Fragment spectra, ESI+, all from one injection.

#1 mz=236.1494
> 50 %: [204.1232 [C9H18NO4+ loss of CH4O], 158.1178 [C8H16NO2+ loss of C2H6O3]]
20–50 %: [218.1385 [C10H20NO4+ loss of H2O], 188.1281 [C9H18NO3+ loss of CH4O2], 173.0123, 144.1020 [C7H14NO2+ loss of C3H8O3], 142.1229 [C8H16NO+ loss of C2H6O4], 88.0395 [C3H6NO2+]]
5–20 %: [191.0227, 183.1018 [C10H15O3+ loss of 2 H2O + NH3], 177.0072, 172.1330 [C9H18NO2+ loss of CH2O2 + H2O], 154.1228 [C9H16NO+ loss of CH6O4], 149.0124, 140.1071 [C8H14NO+ loss of C2H8O4], 130.1228 [C7H16NO+], 87.0442 [C4H7O2+], 86.0966 [C5H12N+]]
Call: Likely formula C10H21NO5 ([M+H]+, ion C10H22NO5+). Observed at 31 s.
Possible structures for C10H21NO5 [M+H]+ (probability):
- 15% CC(C)CC(NCC(O)C(O)CO)C(=O)O
- 4% CCC(C)C(NCC(O)C(O)CO)C(=O)O
- 4% 2-(butylamino)-3,4,5,6-tetrahydroxyhexanal, CCCCNC(C=O)C(O)C(O)C(O)CO
- 77% something else

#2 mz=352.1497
> 50 %: [352.1472 [precursor], 128.0318 [C3H7NNaO3+]]
20–50 %: [247.1054 [C11H16N2NaO3+]]
5–20 %: [334.1346, 219.1105 [C10H16N2NaO2+], 145.0494 [C6H9O4+], 127.0391 [C6H7O3+], 103.0393 [C4H7O3+], 85.0283 [C4H5O2+]]
≤ 5 %: [285.1663, 265.1189 [C13H17N2O4+ loss of CH6NNaO2], 177.9026, 136.0099, 97.0649 [C6H9O+], 87.0435 [C4H7O2+]]
Call: Likely formula C14H23N3O6 ([M+Na]+, ion C14H23N3NaO6+). Observed at 78 s.

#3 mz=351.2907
> 50 %: [333.2779 [C22H37O2+ loss of H2O], 235.2056 [C16H27O+], 95.0856 [C7H11+]]
20–50 %: [151.0968, 135.1169 [C10H15+], 121.1012 [C9H13+], 109.1014 [C8H13+], 107.0857 [C8H11+], 93.0700 [C7H9+], 89.0599, 81.0701 [C6H9+], 71.0859 [C5H11+], 67.0546 [C5H7+], 57.0704]
5–20 %: [236.2094, 99.0805 [C6H11O+], 79.0545 [C6H7+], 69.0703 [C5H9+]]
Call: Level 3: related to FA 18:3;O, with +C4H8 (+56.0626 Da). Formula C22H38O3, [M+H]+. Probably C4H8 more (longer chain); the site is not known. The link is tentative. Observed at 299 s.

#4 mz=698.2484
> 50 %: [698.2482 [precursor], 406.1324]
20–50 %: [552.1907 [C20H35NNaO15+], 407.1371, 388.1216, 244.0792 [C8H15NNaO6+], 204.0865 [C8H14NO5+], 138.0551 [C7H8NO2+]]
5–20 %: [553.1938, 305.0850, 276.9999, 226.0692 [C8H13NNaO5+], 203.0530 [C6H12NaO6+], 186.0767 [C8H12NO4+], 168.0654 [C8H10NO3+], 126.0553 [C6H8NO2+], 75.0443 [C3H7O2+]]
≤ 5 %: [389.1235]
Call: [M+Na]+ of C26H45NO19: Glycan Le-Y Tetra, CC(=O)NC1C(O)OC(CO)C(OC2OC(CO)C(O)C(O)C2OC2OC(C)C(O)C(O)C2O)C1OC1OC(C)C(O)C(O)C1O, or an isomer much like it. Class: Organooxygen compounds. Observed at 18 s.

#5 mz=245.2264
> 50 %: [245.2265 [precursor]]
20–50 %: [213.1140, 204.1087, 163.1483 [C12H19+ loss of C6H10], 161.1328 [C12H17+ loss of C6H12], 147.1169 [C11H15+ loss of C7H14], 133.1013 [C10H13+], 125.0965, 121.1011 [C9H13+], 119.0495, 107.0855 [C8H11+], 95.0855 [C7H11+], 81.0702 [C6H9+]]
5–20 %: [175.1485 [C13H19+ loss of C5H10], 119.0856 [C9H11+], 97.1014 [C7H13+], 93.0700 [C7H9+], 91.0544 [C7H7+]]
Call: The ion is C18H29+. Observed at 243 s.

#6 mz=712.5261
> 50 %: [281.2473 [C18H33O2+]]
20–50 %: [89.0598 [C4H9O2+]]
5–20 %: [282.2505, 133.0860 [C6H13O3+]]
≤ 5 %: [177.1122 [C8H17O4+], 121.1015, 109.1013, 95.0855 [C7H11+], 87.0441 [C4H7O2+], 83.0857, 81.0702 [C6H9+], 69.0702]
Call: Likely formula C36H70O12 ([M+NH4]+, ion C36H74NO12+). Class: Fatty Acyls. Observed at 295 s.
Possible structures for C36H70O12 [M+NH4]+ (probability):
- 7% CCCCCCC(O)CC=CCCCCCCCC(=O)OCCOCCOCCOCCOCCOCCOCCOCCOCCO (in silico)
- 3% CCCCCCC=CCCCCCCCC(=O)OCCOCCOCCOCCOCCOCCOCCOCCOCCOCCO (in silico)
- 90% something else

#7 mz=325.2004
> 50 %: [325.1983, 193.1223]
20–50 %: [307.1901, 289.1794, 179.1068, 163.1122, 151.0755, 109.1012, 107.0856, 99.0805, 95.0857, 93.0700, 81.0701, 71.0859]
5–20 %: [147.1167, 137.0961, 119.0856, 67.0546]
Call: Unknown. Observed at 212 s.

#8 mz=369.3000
> 50 %: [369.2977 [precursor]]
5–20 %: [335.2954, 326.3052, 135.1166 [C10H15+], 123.1165 [C9H15+], 121.1011 [C9H13+], 109.1013 [C8H13+], 107.0853 [C8H11+], 97.1011 [C7H13+], 95.0856 [C7H11+], 83.0856 [C6H11+], 81.0702 [C6H9+], 71.0858 [C5H11+], 69.0703 [C5H9+], 67.0546 [C5H7+], 60.0448, 57.0703 [C4H9+], 55.0547 [C4H7+]]
Call: The ion is C22H41O4+. Observed at 303 s.

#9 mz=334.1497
> 50 %: [137.0598 [C8H9O2+]]
20–50 %: [202.0700 [C8H12NO5+], 150.0632, 149.0596 [C9H9O2+], 85.0286 [C4H5O2+]]
5–20 %: [177.0079, 149.0124, 145.0493 [C6H9O4+], 138.0630]
≤ 5 %: [243.0173, 241.0392, 199.0277, 180.0862 [C6H14NO5+], 179.0706, 155.0708, 151.0655, 127.0387 [C6H7O3+], 105.0337 [C7H5O+]]
Call: The ion is C14H24NO8+. Class: Organooxygen compounds. Observed at 48 s.

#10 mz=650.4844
> 50 %: [307.2627 [C20H35O2+]]
20–50 %: [89.0598]
5–20 %: [308.2660, 133.0860, 109.1012 [C8H13+], 95.0856 [C7H11+], 81.0701 [C6H9+], 69.0703 [C5H9+], 67.0546 [C5H7+], 59.0496 [C3H7O+]]
≤ 5 %: [221.1153, 177.1124, 123.1169, 121.1013, 87.0443, 83.0857]
Call: Likely formula C34H64O10 ([M+NH4]+, ion C34H68NO10+). Class: Fatty Acyls. Observed at 303 s.
Possible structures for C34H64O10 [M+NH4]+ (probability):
- 19% CCCCCC=CCC=CCCCCCCCC(=O)OCCOCCOCCOCCOCCOCCOCCOCCO (in silico)
- 81% something else

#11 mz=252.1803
> 50 %: [97.0649 [C6H9O+]]
5–20 %: [104.1071, 98.0682]
Call: Likely formula C11H22O5 ([M+NH4]+, ion C11H26NO5+). Observed at 34 s.

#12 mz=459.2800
> 50 %: [133.0859 [C6H13O3+], 89.0598 [C4H9O2+]]
5–20 %: [177.1122 [C8H17O4+], 87.0442 [C4H7O2+]]
≤ 5 %: [134.0892, 90.0631]
Call: Level 3: C20H42O11 | [M+H]+ | decaethylene glycol or isomer | OCCOCCOCCOCCOCCOCCOCCOCCOCCOCCO. (Organooxygen compounds). Observed at 117 s.

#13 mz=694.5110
> 50 %: [307.2626 [C20H35O2+]]
20–50 %: [89.0598 [C4H9O2+]]
5–20 %: [308.2660, 133.0860 [C6H13O3+], 109.1012 [C8H13+], 95.0856 [C7H11+], 81.0701 [C6H9+], 69.0703 [C5H9+], 67.0546 [C5H7+]]
≤ 5 %: [177.1124 [C8H17O4+], 123.1168, 121.1012, 107.0857, 93.0699, 87.0442, 83.0858, 55.0548]
Call: Likely formula C36H68O11 ([M+NH4]+, ion C36H72NO11+). Class: Fatty Acyls. Observed at 301 s.
Possible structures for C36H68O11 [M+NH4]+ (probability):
- 22% CCCCCC=CCC=CCCCCCCCC(=O)OCCOCCOCCOCCOCCOCCOCCOCCOCCO (in silico)
- 78% something else

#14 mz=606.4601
> 50 %: [307.2626 [C20H35O2+]]
20–50 %: [308.2660, 106.0499]
5–20 %: [133.0859, 109.1012 [C8H13+], 95.0856 [C7H11+], 89.0598, 81.0701 [C6H9+], 69.0702 [C5H9+], 67.0546 [C5H7+], 60.0449]
≤ 5 %: [123.1170, 83.0857 [C6H11+]]
Call: The ion is C32H64NO9+. Class: Fatty Acyls. Observed at 304 s.

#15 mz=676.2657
> 50 %: [204.0868 [C8H14NO5+], 138.0550 [C7H8NO2+]]
20–50 %: [222.0974 [C8H16NO6+], 186.0761 [C8H12NO4+], 168.0656 [C8H10NO3+], 126.0550 [C6H8NO2+]]
5–20 %: [384.1508 [C14H26NO11+], 366.1398 [C14H24NO10+], 205.0903, 144.0657 [C6H10NO3+], 139.0584, 75.0443 [C3H7O2+]]
≤ 5 %: [274.0914, 169.0689, 84.0446 [C4H6NO+]]
Call: Likely formula C26H45NO19 ([M+H]+, ion C26H46NO19+). Class: Organooxygen compounds. Observed at 20 s.

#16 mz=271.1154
> 50 %: [271.1161 [precursor], 179.0680 [C8H12NaO3+ loss of C3H8O3]]
20–50 %: [253.1646, 203.0595, 115.0366 [C3H8NaO3+], 103.0754 [C5H11O2+], 99.0441 [C5H7O2+], 89.0598 [C4H9O2+], 59.0496 [C3H7O+]]
5–20 %: [249.0345, 221.0706, 159.0807, 153.0916 [C9H13O2+], 149.0964 [C10H13O+], 147.1019 [C7H15O3+], 133.0859 [C6H13O3+], 109.0649 [C7H9O+], 95.0492 [C6H7O+]]
Call: Likely formula C11H20O6 ([M+Na]+, ion C11H20NaO6+). Observed at 101 s.

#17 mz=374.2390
> 50 %: [133.0859 [C6H13O3+], 89.0598 [C4H9O2+]]
20–50 %: [357.2122 [C15H33O9+ loss of NH3]]
5–20 %: [358.2151, 303.0868, 233.0104, 195.1228 [C8H19O5+], 177.1123 [C8H17O4+], 145.0859 [C7H13O3+], 134.0891, 119.0703 [C5H11O3+], 101.0598 [C5H9O2+], 87.0442 [C4H7O2+], 72.0811, 57.0341 [C3H5O+]]
≤ 5 %: [239.1493 [C10H23O6+], 151.0390, 107.0702]
Call: Likely formula C15H32O9 ([M+NH4]+, ion C15H36NO9+). Class: Glycerolipids. Observed at 98 s.
Possible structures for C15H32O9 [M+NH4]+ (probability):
- 32% 1,3-bis[2-[2-(2-hydroxyethoxy)ethoxy]ethoxy]propan-2-ol, OCCOCCOCCOCC(O)COCCOCCOCCO
- 7% OCCOCCOCC(COCCOCCO)OCCOCCO
- 4% OCCOCCOCCOCCOCCOCCOCC(O)CO
- 57% something else

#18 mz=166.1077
> 50 %: [84.9599, 75.0444 [C3H7O2+ loss of C3H9NO2]]
20–50 %: [131.0703 [C6H11O3+ loss of H2O + NH3], 105.0336]
5–20 %: [149.0808 [C6H13O4+ loss of NH3], 149.0126, 148.0757, 123.0441, 102.9703, 87.0442 [C4H7O2+ loss of C2H9NO2], 57.0340 [C3H5O+]]
≤ 5 %: [143.9981, 124.0868, 120.9810, 103.0391 [C4H7O3+ loss of C2H9NO], 95.0492, 84.0151, 76.0476]
Call: The ion is C6H16NO4+. Observed at 25 s.

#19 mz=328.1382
> 50 %: [310.1279 [C15H20NO6+ loss of H2O], 292.1175 [C15H18NO5+ loss of 2 H2O], 264.1228 [C14H18NO4+ loss of CH2O2 + H2O]]
20–50 %: [165.0547 [C9H9O3+], 136.0759 [C8H10NO+], 133.0859 [C6H13O3+], 89.0598 [C4H9O2+]]
5–20 %: [328.1388 [precursor], 311.1310, 293.1205, 265.1251, 168.0657 [C8H10NO3+], 148.0755 [C9H10NO+], 145.0735, 128.0705 [C6H10NO2+], 123.0439 [C7H7O2+], 107.0494 [C7H7O+], 103.0754 [C5H11O2+]]
Call: Likely formula C15H21NO7 ([M+H]+, ion C15H22NO7+). Observed at 27 s.

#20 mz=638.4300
> 50 %: [204.0868 [C8H14NO5+], 126.0550 [C6H8NO2+]]
20–50 %: [138.0550 [C7H8NO2+], 84.0445 [C4H6NO+]]
5–20 %: [227.1282 [C12H19O4+], 205.0902, 186.0762 [C8H12NO4+], 168.0656 [C8H10NO3+], 144.0652 [C6H10NO3+], 125.0962 [C8H13O+], 95.0855 [C7H11+], 89.0599]
≤ 5 %: [189.1123 [C9H17O4+], 127.0584, 109.1013 [C8H13+], 97.1011 [C7H13+], 93.0700 [C7H9+], 69.0339 [C4H5O+]]
Call: The ion is C35H60NO9+. Observed at 203 s.

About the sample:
Organism: Homo sapiens
Acquired on: Q Exactive
Material: feces
Time: day 6
Extract: ethanol-water (9:1)
Method: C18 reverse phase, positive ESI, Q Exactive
Tags: SEED, untargeted metabolomics, fecal
